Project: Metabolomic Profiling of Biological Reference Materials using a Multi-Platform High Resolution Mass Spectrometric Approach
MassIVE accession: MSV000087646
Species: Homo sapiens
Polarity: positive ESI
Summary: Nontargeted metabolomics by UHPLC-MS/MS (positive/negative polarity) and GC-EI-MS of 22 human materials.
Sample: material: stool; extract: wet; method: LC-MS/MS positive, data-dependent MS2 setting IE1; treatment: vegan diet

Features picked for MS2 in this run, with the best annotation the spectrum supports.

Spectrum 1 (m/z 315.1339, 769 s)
227.1177 / 100.0 <C14H15N2O+ (loss of C3H4O3)>, 269.1281 / 93.8 <C16H17N2O2+ (loss of CH2O2)>, 287.1388 / 91.7 <C16H19N2O3+ (loss of CO)>, 297.1230 / 83.9 <C17H17N2O3+ (loss of H2O)>, 255.1127 / 71.8 <C15H15N2O2+ (loss of C2H4O2)>, 212.2008 / 44.2, 315.1317 / 33.7 <C17H19N2O4+ (precursor)>, 297.1838 / 29.4, 270.1115 / 28.0 <C16H16NO3+ (loss of CH3NO)>, 272.1156 / 26.5 <C15H16N2O3+•>, 253.1337 / 20.1 <C16H17N2O+ (loss of CH2O3)>, 93.0698 / 13.7 <C7H9+>, 121.1011 / 9.4 <C9H13+>, 107.0490 / 9.2 <C7H7O+>, 252.1016 / 9.1 <C16H14NO2+ (loss of CH5NO2)>, 210.0914 / 9.1 <C14H12NO+>, 269.1895 / 8.6, 95.0854 / 8.5 <C7H11+>
Call: C17H19N2O4+; most likely C17H18N2O4 as [M+H]+. No structure assigned.
Ranked candidates for C17H18N2O4 [M+H]+: C=CC1=C(C)C(=O)NC1=Cc1[nH]c(C=O)c(CCC(=O)O)c1C: 0.13; C=CC1=C(C)C(=Cc2[nH]c(C=O)c(CCC(=O)O)c2C)NC1=O: 0.06; not listed: 0.81

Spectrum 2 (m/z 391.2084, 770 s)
391.2080 / 100.0 <C20H32NaO6+ (precursor)>, 373.1980 / 51.9 <C20H30NaO5+ (loss of H2O)>, 149.0230 / 11.8 <C8H5O3+>, 139.0367 / 8.4 <C5H8NaO3+>, 275.1618 / 6.1 <C15H24NaO3+>, 126.0912 / 5.4, 257.1513 / 4.0 <C15H22NaO2+>, 329.2072 / 3.3, 238.1069 / 2.7, 355.1884 / 2.4, 373.1501 / 2.3, 83.0854 / 2.1 <C6H11+>, 359.0766 / 2.0, 71.0856 / 1.6
Call: C20H32NaO6+; most likely C20H32O6 as [M+Na]+. No structure assigned.

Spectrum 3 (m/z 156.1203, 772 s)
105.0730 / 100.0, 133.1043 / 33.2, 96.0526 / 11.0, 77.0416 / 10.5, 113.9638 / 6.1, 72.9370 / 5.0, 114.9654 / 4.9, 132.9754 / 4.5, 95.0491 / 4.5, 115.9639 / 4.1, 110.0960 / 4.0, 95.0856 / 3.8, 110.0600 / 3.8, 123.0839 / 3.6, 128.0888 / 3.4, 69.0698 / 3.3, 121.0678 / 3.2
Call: Not annotated.

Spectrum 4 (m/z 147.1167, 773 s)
147.1168 / 100.0 <C11H15+ (precursor)>, 119.0855 / 58.1 <C9H11+ (loss of C2H4)>, 105.0699 / 47.7 <C8H9+ (loss of C3H6)>, 124.0149 / 39.2, 91.0542 / 30.4 <C7H7+ (loss of C4H8)>, 123.9643 / 22.1, 67.0543 / 5.7 <C5H7+ (loss of C6H8)>, 79.0543 / 5.2 <C6H7+ (loss of C5H8)>, 142.0256 / 4.2, 64.9274 / 4.2, 69.0336 / 4.1, 69.0699 / 3.8 <C5H9+ (loss of C6H6)>, 132.0570 / 3.6, 107.0491 / 3.1, 81.0699 / 2.8 <C6H9+ (loss of C5H6)>, 55.0546 / 2.3 <C4H7+ (loss of C7H8)>, 145.1012 / 2.3, 117.0698 / 2.1
Call: Composition C11H15+; not identified further.

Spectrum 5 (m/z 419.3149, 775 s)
383.2944 / 100.0 <C26H39O2+ (loss of 2 H2O)>, 71.0856 / 63.0 <C5H11+>, 365.2843 / 52.9 <C26H37O+ (loss of 3 H2O)>, 149.0235 / 46.7 <C8H5O3+>, 401.3058 / 44.3 <C26H41O3+ (loss of H2O)>, 85.1012 / 38.2 <C6H13+>, 57.0702 / 27.0 <C4H9+>, 244.1327 / 26.8, 287.1999 / 18.0 <C19H27O2+>, 347.2762 / 17.5, 95.0855 / 15.9 <C7H11+>, 269.1899 / 11.3, 294.0798 / 11.1, 187.1481 / 10.8 <C14H19+>, 147.1164 / 10.0 <C11H15+>, 159.1169 / 8.9 <C12H15+>, 113.0961 / 8.6 <C7H13O+>, 317.2484 / 8.5 <C21H33O2+>
Call: Composition C26H43O4+; not identified further.

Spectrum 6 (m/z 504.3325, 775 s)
444.3103 / 100.0 <C27H42NO4+ (loss of C2H4O2)>, 504.3332 / 65.2 <C29H46NO6+ (precursor)>, 273.2205 / 44.6 <C19H29O+>, 415.2846 / 10.7 <C26H39O4+ (loss of C3H7NO2)>, 486.3287 / 9.4, 426.3018 / 7.9, 255.2119 / 6.4, 486.2663 / 5.8, 100.0396 / 5.3 <C4H6NO2+>, 210.1132 / 4.7 <C11H16NO3+>, 345.2796 / 4.6 <C23H37O2+>, 161.1328 / 4.2 <C12H17+>, 148.0038 / 3.9, 357.2785 / 3.7, 444.3720 / 3.3, 56.0364 / 3.1, 186.1135 / 3.1
Call: C29H46NO6+; most likely C29H45NO6 as [M+H]+. No structure assigned.
Ranked candidates for C29H45NO6 [M+H]+: CC(=O)OC1CC(C(=O)O)CNC12OC1CC3C4CCC5CC(O)CCC5(C)C4CCC3(C)C1C2C (in silico): 0.11; not listed: 0.89

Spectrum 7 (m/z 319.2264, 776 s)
219.1376 / 100.0 <C14H19O2+>, 301.2165 / 45.7 <C20H29O2+ (loss of H2O)>, 191.1427 / 35.9 <C13H19O+>, 107.0855 / 33.0 <C8H11+>, 319.2280 / 32.3 <C20H31O3+ (precursor)>, 135.1168 / 25.0 <C10H15+>, 123.0803 / 23.9 <C8H11O+>, 237.1485 / 23.3 <C14H21O3+ (loss of C6H10)>, 291.1693 / 22.1, 121.1012 / 21.3 <C9H13+>, 163.1115 / 21.0 <C11H15O+>, 133.1012 / 19.7 <C10H13+>, 301.1802 / 18.5, 119.0855 / 17.8 <C9H11+>, 173.1327 / 17.7 <C13H17+>, 95.0852 / 17.7 <C7H11+>, 273.1585 / 17.4, 109.0649 / 17.4 <C7H9O+>
Call: Composition C20H31O3+; not identified further.

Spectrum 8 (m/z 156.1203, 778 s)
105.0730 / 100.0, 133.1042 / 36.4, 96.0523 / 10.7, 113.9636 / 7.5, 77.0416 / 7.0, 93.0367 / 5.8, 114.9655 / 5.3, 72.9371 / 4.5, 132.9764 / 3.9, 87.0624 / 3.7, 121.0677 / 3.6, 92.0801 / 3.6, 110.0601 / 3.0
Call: No confident match or formula.

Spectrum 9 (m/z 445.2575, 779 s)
99.0440 / 100.0 <C5H7O2+>, 445.2568 / 59.4 <C26H37O6+ (precursor)>, 71.0491 / 17.0 <C4H7O+>, 409.2349 / 10.4, 427.2440 / 10.3, 311.1990 / 9.3, 227.1429 / 8.8 <C16H19O+>, 171.1166 / 6.9 <C13H15+>, 403.2464 / 6.9 <C24H35O5+ (loss of C2H2O)>, 139.0751 / 6.8 <C8H11O2+>, 141.0543 / 6.6 <C7H9O3+>, 283.2050 / 6.5 <C20H27O+>, 185.1322 / 6.4 <C14H17+>, 215.1426 / 6.4 <C15H19O+>, 173.1324 / 6.1 <C13H17+>, 133.1011 / 6.0 <C10H13+>, 241.1590 / 5.9 <C17H21O+>, 157.1010 / 5.8 <C12H13+>
Call: Ion formula probably C26H37O6+. This ion alone may not settle the call.

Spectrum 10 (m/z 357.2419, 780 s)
357.2414 / 100.0 <C23H33O3+ (precursor)>, 339.2314 / 79.9 <C23H31O2+ (loss of H2O)>, 321.2208 / 37.1 <C23H29O+ (loss of 2 H2O)>, 213.1268 / 7.2 <C15H17O+>, 311.2350 / 6.1, 95.0853 / 6.0 <C7H11+>, 293.2262 / 6.0 <C22H29+ (loss of CH2O2 + H2O)>, 159.1161 / 4.6 <C12H15+>, 279.1744 / 4.4, 303.2086 / 4.3, 339.1957 / 4.3, 229.1225 / 4.3, 211.1469 / 4.3, 239.1425 / 4.2 <C17H19O+>, 171.1168 / 4.0 <C13H15+>, 297.2189 / 3.7, 253.1565 / 3.7, 231.1378 / 3.5 <C15H19O2+>
Call: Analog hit: 12-Ketolithocholic acid | CC(CCC(=O)O)C1CCC2C3CCC4CC(O)CCC4(C)C3CC(=O)C12C | [M+H-H2O]+ | delta -16.0313 | -CH4. That gives C23H33O3+. The scaffold is a hypothesis.

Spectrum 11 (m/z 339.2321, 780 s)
339.2315 / 100.0 <C23H31O2+ (precursor)>, 257.1533 / 83.4 <C17H21O2+ (loss of C6H10)>, 321.2200 / 46.5 <C23H29O+ (loss of H2O)>, 231.1375 / 17.6 <C15H19O2+>, 283.1688 / 17.4 <C19H23O2+ (loss of C4H8)>, 271.1695 / 14.7 <C18H23O2+ (loss of C5H8)>, 239.1426 / 14.5 <C17H19O+>, 229.1221 / 8.7 <C15H17O2+>, 277.1945 / 8.0 <C21H25+ (loss of C2H6O2)>, 321.1208 / 7.9, 95.0854 / 6.8 <C7H11+>, 303.2096 / 6.3 <C23H27+ (loss of 2 H2O)>, 213.1272 / 5.0 <C15H17O+>, 311.1358 / 4.9, 83.0855 / 4.7 <C6H11+>, 195.1167 / 4.6 <C15H15+>, 265.1579 / 3.7 <C19H21O+ (loss of C4H10O)>, 293.1271 / 3.5
Call: Ion formula probably C23H31O2+. Possibly an in-source product of 10.

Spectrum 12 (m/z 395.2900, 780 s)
377.2793 / 100.0 <C22H37N2O3+ (loss of H2O)>, 70.0652 / 74.5 <C4H8N+>, 395.2882 / 69.7 <C22H39N2O4+ (precursor)>, 359.2678 / 66.7 <C22H35N2O2+ (loss of 2 H2O)>, 87.0916 / 56.1 <C4H11N2+>, 330.2421 / 31.9 <C21H32NO2+ (loss of CH7NO2)>, 273.1845 / 13.0, 245.1900 / 12.9 <C17H25O+>, 88.0758 / 10.9 <C4H10NO+>, 377.2322 / 10.0, 360.2538 / 9.5 <C22H34NO3+ (loss of H2O + NH3)>, 155.0698 / 7.6 <C8H11O3+>, 175.0752 / 6.7 <C11H11O2+>, 95.0853 / 6.7 <C7H11+>, 377.1903 / 5.9, 348.2556 / 5.6, 227.1797 / 5.5, 92.0802 / 5.5
Call: C22H39N2O4+; most likely C22H38N2O4 as [M+H]+. No structure assigned.

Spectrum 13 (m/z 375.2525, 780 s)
339.2317 / 100.0 <C23H31O2+ (loss of 2 H2O)>, 321.2207 / 43.2 <C23H29O+ (loss of 3 H2O)>, 357.2411 / 42.1 <C23H33O3+ (loss of H2O)>, 375.2535 / 26.7 <C23H35O4+ (precursor)>, 83.0490 / 22.2 <C5H7O+>, 231.1384 / 10.3 <C15H19O2+>, 257.1533 / 10.0 <C17H21O2+>, 329.2476 / 9.5 <C22H33O2+ (loss of CH2O2)>, 95.0854 / 7.6 <C7H11+>, 293.2268 / 7.2 <C22H29+ (loss of CH6O4)>, 55.0545 / 6.0 <C4H7+>, 303.2087 / 5.6, 357.2043 / 5.5, 311.2357 / 5.2 <C22H31O+ (loss of CH2O2 + H2O)>, 339.2016 / 5.2, 213.1277 / 5.2 <C15H17O+>, 297.2195 / 4.4, 229.1228 / 4.4 <C15H17O2+>
Call: Composition C23H35O4+; not identified further. Class: Steroids and steroid derivatives.

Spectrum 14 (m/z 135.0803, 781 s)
135.0805 / 100.0 <C9H11O+ (precursor)>, 107.0854 / 42.1 <C8H11+ (loss of CO)>, 93.0698 / 19.5 <C7H9+ (loss of C2H2O)>, 117.0697 / 18.6 <C9H9+ (loss of H2O)>, 79.0543 / 15.2 <C6H7+ (loss of C3H4O)>, 115.0540 / 9.1, 107.0491 / 9.0 <C7H7O+ (loss of C2H4)>, 91.0541 / 8.4 <C7H7+ (loss of C2H4O)>, 105.0700 / 4.0 <C8H9+ (loss of CH2O)>, 67.0544 / 3.2 <C5H7+ (loss of C4H4O)>, 95.0490 / 3.0 <C6H7O+ (loss of C3H4)>, 109.0645 / 3.0 <C7H9O+ (loss of C2H2)>, 119.0599 / 2.0, 126.8687 / 1.7, 110.1210 / 1.6, 70.0960 / 1.5, 103.9276 / 1.4, 55.0181 / 1.3
Call: Composition C9H11O+; not identified further.

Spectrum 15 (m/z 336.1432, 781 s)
208.0967 / 100.0 <C11H14NO3+>, 164.0705 / 71.0 <C9H10NO2+>, 138.0912 / 31.6 <C8H12NO+>, 294.0796 / 13.9, 276.1224 / 7.3 <C15H18NO4+ (loss of C2H4O2)>, 277.1070 / 3.9, 158.1177 / 3.3
Call: Composition C17H22NO6+; not identified further.

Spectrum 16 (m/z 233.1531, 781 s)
233.1531 / 100.0 <C15H21O2+ (precursor)>, 135.0803 / 46.1 <C9H11O+ (loss of C6H10O)>, 81.0336 / 20.2 <C5H5O+>, 187.1477 / 12.2 <C14H19+ (loss of CH2O2)>, 215.1427 / 12.1 <C15H19O+ (loss of H2O)>, 107.0849 / 9.8 <C8H11+>, 215.1061 / 9.5, 173.0975 / 9.2, 81.0699 / 8.5 <C6H9+>, 205.1584 / 7.9 <C14H21O+ (loss of CO)>, 177.0907 / 7.8 <C11H13O2+ (loss of C4H8)>, 145.1006 / 7.2 <C11H13+ (loss of C4H8O2)>, 105.0699 / 6.8 <C8H9+>, 121.1018 / 6.7 <C9H13+>, 95.0487 / 6.6 <C6H7O+>, 83.0493 / 6.0 <C5H7O+>
Call: Composition C15H21O2+; not identified further.

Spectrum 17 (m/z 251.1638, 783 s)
125.0597 / 100.0 <C7H9O2+>, 251.1610 / 42.5, 135.0802 / 15.0 <C9H11O+>, 81.0700 / 12.2 <C6H9+>, 109.1010 / 10.1 <C8H13+>, 143.0706 / 9.3 <C7H11O3+>, 233.1533 / 8.2 <C15H21O2+ (loss of H2O)>, 139.0753 / 8.1 <C8H11O2+>, 233.1176 / 7.6, 205.1595 / 6.6 <C14H21O+ (loss of CH2O2)>, 121.1009 / 5.8 <C9H13+>, 107.0857 / 5.8 <C8H11+>, 135.0167 / 5.4, 129.8708 / 5.2, 153.0403 / 4.9, 191.1814 / 4.9, 97.1013 / 4.8 <C7H13+>, 93.0698 / 4.4 <C7H9+>
Call: Composition C15H23O3+; not identified further.

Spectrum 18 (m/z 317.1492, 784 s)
289.1544 / 100.0 <C16H21N2O3+ (loss of CO)>, 229.1334 / 77.5 <C14H17N2O+ (loss of C3H4O3)>, 271.1439 / 59.2 <C16H19N2O2+ (loss of CH2O2)>, 299.1387 / 57.0 <C17H19N2O3+ (loss of H2O)>, 257.1283 / 45.5 <C15H17N2O2+ (loss of C2H4O2)>, 317.1482 / 21.2 <C17H21N2O4+ (precursor)>, 255.1493 / 14.7 <C16H19N2O+ (loss of CH2O3)>, 152.0707 / 8.1 <C8H10NO2+>, 243.1489 / 4.1 <C15H19N2O+ (loss of C2H2O3)>, 261.1592 / 3.1
Call: C17H21N2O4+; most likely C17H20N2O4 as [M+H]+. No structure assigned.
Ranked candidates for C17H20N2O4 [M+H]+: CCC1=C(C)C(=O)NC1=Cc1[nH]c(C=O)c(CCC(=O)O)c1C (in silico): 0.11; CCC1=C(C)C(=Cc2[nH]c(C=O)c(CCC(=O)O)c2C)NC1=O (in silico): 0.05; not listed: 0.84

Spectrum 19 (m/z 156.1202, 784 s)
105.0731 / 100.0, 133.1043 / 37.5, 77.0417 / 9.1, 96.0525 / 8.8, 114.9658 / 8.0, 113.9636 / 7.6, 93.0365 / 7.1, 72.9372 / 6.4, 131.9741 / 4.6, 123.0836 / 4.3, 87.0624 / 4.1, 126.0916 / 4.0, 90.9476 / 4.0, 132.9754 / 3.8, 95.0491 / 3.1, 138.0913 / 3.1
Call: No annotation.

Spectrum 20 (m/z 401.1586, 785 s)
119.0491 / 100.0 <C8H7O+>, 265.1070 / 5.6 <C14H17O5+>, 69.0336 / 3.8, 81.0334 / 3.7, 111.0439 / 3.5, 129.0546 / 3.4
Call: C22H25O7+; most likely C22H24O7 as [M+H]+. No structure assigned. Class: Benzene and substituted derivatives.

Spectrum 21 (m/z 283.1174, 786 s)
119.0491 / 100.0 <C8H7O+>, 189.0909 / 26.3 <C12H13O2+ (loss of C2H6O4)>, 219.1017 / 22.0 <C13H15O3+ (loss of CH2O2 + H2O)>, 247.0966 / 17.4 <C14H15O4+ (loss of 2 H2O)>, 237.1121 / 15.6 <C13H17O4+ (loss of CH2O2)>, 265.1245 / 9.1, 265.1049 / 8.7, 191.1071 / 8.2 <C12H15O2+ (loss of C2H4O4)>, 107.0493 / 7.3 <C7H7O+>, 135.0806 / 5.8 <C9H11O+>, 223.0967 / 5.7 <C12H15O4+ (loss of C2H4O2)>, 229.0856 / 5.4 <C14H13O3+ (loss of 3 H2O)>, 81.0336 / 4.9 <C5H5O+>, 205.0863 / 4.6 <C12H13O3+ (loss of C2H6O3)>, 129.0544 / 4.4 <C6H9O3+>, 105.0700 / 4.3 <C8H9+>, 109.1010 / 4.1 <C8H13+>, 151.1119 / 4.1 <C10H15O+>
Call: C14H19O6+; most likely C14H18O6 as [M+H]+. No structure assigned.

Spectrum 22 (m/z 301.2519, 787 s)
283.2416 / 100.0 <C21H31+ (loss of H2O)>, 301.2524 / 74.3 <C21H33O+ (precursor)>, 187.1482 / 21.3 <C14H19+>, 135.1168 / 20.3 <C10H15+>, 189.1635 / 16.0 <C14H21+>, 149.1326 / 13.7 <C11H17+>, 175.1479 / 12.6 <C13H19+>, 95.0853 / 12.1 <C7H11+>, 133.0647 / 10.1 <C9H9O+>, 159.1170 / 9.9 <C12H15+>, 173.1319 / 9.4 <C13H17+>, 134.0681 / 8.9, 205.1577 / 8.3 <C14H21O+ (loss of C7H12)>, 161.1326 / 7.9 <C12H17+>, 121.1011 / 7.2 <C9H13+>, 107.0492 / 6.9 <C7H7O+>, 201.1639 / 6.8 <C15H21+>, 133.1010 / 6.7 <C10H13+>
Call: Composition C21H33O+; not identified further.

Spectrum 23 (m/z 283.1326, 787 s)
283.1329 / 100.0 <C18H19O3+ (precursor)>, 189.0910 / 49.6 <C12H13O2+ (loss of C6H6O)>, 265.1240 / 29.2, 107.0490 / 15.3 <C7H7O+>, 119.0492 / 10.4 <C8H7O+>, 135.0806 / 8.0 <C9H11O+>, 247.0965 / 7.9, 219.1014 / 7.8 <C13H15O3+ (loss of C5H4)>, 134.0681 / 6.2, 149.0596 / 5.4 <C9H9O2+>, 161.0595 / 5.0 <C10H9O2+>, 237.1107 / 4.8, 133.0645 / 4.6 <C9H9O+>, 201.1640 / 4.0, 191.1072 / 3.7 <C12H15O2+ (loss of C6H4O)>, 187.1482 / 3.5, 171.0806 / 3.0 <C12H11O+>, 176.0834 / 2.8
Call: C18H19O3+; most likely C18H18O3 as [M+H]+. No structure assigned.

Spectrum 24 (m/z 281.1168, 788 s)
133.0647 / 100.0 <C9H9O+>, 281.1167 / 48.2 <C18H17O3+ (precursor)>, 263.1062 / 31.2 <C18H15O2+ (loss of H2O)>, 149.0596 / 11.7 <C9H9O2+>, 245.0957 / 5.8 <C18H13O+ (loss of 2 H2O)>, 107.0490 / 5.6 <C7H7O+>
Call: Composition C18H17O3+; not identified further. Class: Furanoid lignans.
Ranked candidates for C18H18O4 [M+H-H2O]+: Enterolactone, O=C1OCC(Cc2cccc(O)c2)C1Cc1cccc(O)c1: 0.30; not listed: 0.70

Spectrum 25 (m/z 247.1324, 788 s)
145.1011 / 100.0 <C11H13+>, 247.1322 / 63.6 <C15H19O3+ (precursor)>, 173.1324 / 54.3 <C13H17+ (loss of C2H2O3)>, 173.0961 / 44.5 <C12H13O+ (loss of C3H6O2)>, 201.1273 / 37.3 <C14H17O+ (loss of CH2O2)>, 131.0855 / 29.3 <C10H11+>, 105.0699 / 16.9 <C8H9+>, 117.0697 / 12.4 <C9H9+>, 219.1376 / 11.6 <C14H19O2+ (loss of CO)>, 183.1169 / 10.7 <C14H15+ (loss of CH2O2 + H2O)>, 229.1220 / 10.1 <C15H17O2+ (loss of H2O)>, 143.0849 / 9.5 <C11H11+>, 81.0699 / 8.4 <C6H9+>, 91.0542 / 7.5 <C7H7+>, 219.1012 / 7.3 <C13H15O3+ (loss of C2H4)>, 119.0855 / 7.1 <C9H11+>, 191.1066 / 6.9 <C12H15O2+ (loss of C3H4O)>, 149.0598 / 6.8 <C9H9O2+ (loss of C6H10O)>
Call: Composition C15H19O3+; not identified further.

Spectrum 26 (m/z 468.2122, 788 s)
468.2122 / 100.0 <C25H30N3O6+ (precursor)>, 408.1910 / 25.4 <C23H26N3O4+ (loss of C2H4O2)>, 160.0757 / 14.1 <C10H10NO+>, 287.1389 / 13.5 <C16H19N2O3+>, 343.1291 / 8.9 <C18H19N2O5+>, 299.1386 / 8.7 <C17H19N2O3+>, 450.2014 / 7.0 <C25H28N3O5+ (loss of H2O)>, 331.1281 / 5.6 <C17H19N2O5+>, 390.1812 / 5.2 <C23H24N3O3+ (loss of C2H6O3)>, 52.0233 / 5.1, 391.1660 / 2.0 <C23H23N2O4+ (loss of C2H7NO2)>, 271.1065 / 1.7, 288.1474 / 1.5, 427.2452 / 1.4, 184.0733 / 1.3, 408.2456 / 1.3, 395.1843 / 1.2 <C24H27O5+ (loss of CH3N3O)>, 227.1170 / 1.2 <C14H15N2O+>
Call: C25H30N3O6+; most likely C25H29N3O6 as [M+H]+. No structure assigned.
Ranked candidates for C25H29N3O6 [M+H]+: CCC1=C(C)C(=Cc2[nH]c(C=C3NC(=O)C(C)=C3CCC(=O)O)c(CCC(=O)O)c2C)NC1=O (in silico): 0.10; CCC1=C(C)C(=O)NC1=Cc1[nH]c(C=C2NC(=O)C(C)=C2CCC(=O)O)c(CCC(=O)O)c1C (in silico): 0.03; not listed: 0.87

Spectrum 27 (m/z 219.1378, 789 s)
219.1377 / 100.0 <C14H19O2+ (precursor)>, 173.1323 / 42.5 <C13H17+ (loss of CH2O2)>, 201.1274 / 29.5 <C14H17O+ (loss of H2O)>, 145.1009 / 23.1 <C11H13+ (loss of C3H6O2)>, 159.1167 / 14.8 <C12H15+ (loss of C2H4O2)>, 177.0912 / 14.3 <C11H13O2+ (loss of C3H6)>, 95.0852 / 13.9 <C7H11+>, 131.0856 / 11.1 <C10H11+ (loss of C4H8O2)>, 105.0697 / 11.1 <C8H9+>, 119.0856 / 10.8 <C9H11+>, 125.0593 / 9.8 <C7H9O2+ (loss of C7H10)>, 183.1163 / 8.9 <C14H15+ (loss of 2 H2O)>, 133.1013 / 8.8 <C10H13+ (loss of C4H6O2)>, 81.0698 / 8.6 <C6H9+>, 191.1060 / 7.9 <C12H15O2+ (loss of C2H4)>, 109.1012 / 7.4 <C8H13+>, 201.1632 / 6.6, 149.0595 / 6.6 <C9H9O2+ (loss of C5H10)>
Call: Composition C14H19O2+; not identified further.

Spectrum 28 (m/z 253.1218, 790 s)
107.0491 / 100.0 <C7H7O+>, 133.0648 / 28.5 <C9H9O+>, 253.1218 / 21.3 <C17H17O2+ (precursor)>, 145.0648 / 14.0 <C10H9O+>, 159.0804 / 11.1 <C11H11O+ (loss of C6H6O)>, 121.0649 / 3.8
Call: Composition C17H17O2+; not identified further.
Ranked candidates for C17H16O2 [M+H]+: 2,2'-spirobi[1,3-dihydroindene]-5,5'-diol, Oc1ccc2c(c1)CC1(C2)Cc2ccc(O)cc2C1: 0.05; 1,5-bis(4-hydroxyphenyl)-1,4-pentadiene, Oc1ccc(C=CCC=Cc2ccc(O)cc2)cc1: 0.04; Oc1ccc(CC2CC=Cc3cc(O)ccc32)cc1: 0.03; not listed: 0.88

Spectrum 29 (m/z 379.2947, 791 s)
379.2955 / 100.0 <C22H39N2O3+ (precursor)>, 361.2840 / 88.6 <C22H37N2O2+ (loss of H2O)>, 344.2579 / 40.2 <C22H34NO2+ (loss of H2O + NH3)>, 72.0807 / 31.0 <C4H10N+>, 362.2679 / 12.3 <C22H36NO3+ (loss of NH3)>, 273.1844 / 11.1, 245.1896 / 8.6 <C17H25O+>, 290.2113 / 8.2 <C18H28NO2+ (loss of C4H11NO)>, 255.1744 / 6.8, 337.1185 / 6.1, 361.2373 / 6.0, 81.0698 / 5.2 <C6H9+>, 227.1799 / 4.9, 175.0752 / 4.3 <C11H11O2+>, 95.0856 / 3.9 <C7H11+>, 203.1063 / 3.2, 70.0649 / 3.2, 67.0542 / 3.0
Call: C22H39N2O3+; most likely C22H38N2O3 as [M+H]+. No structure assigned.
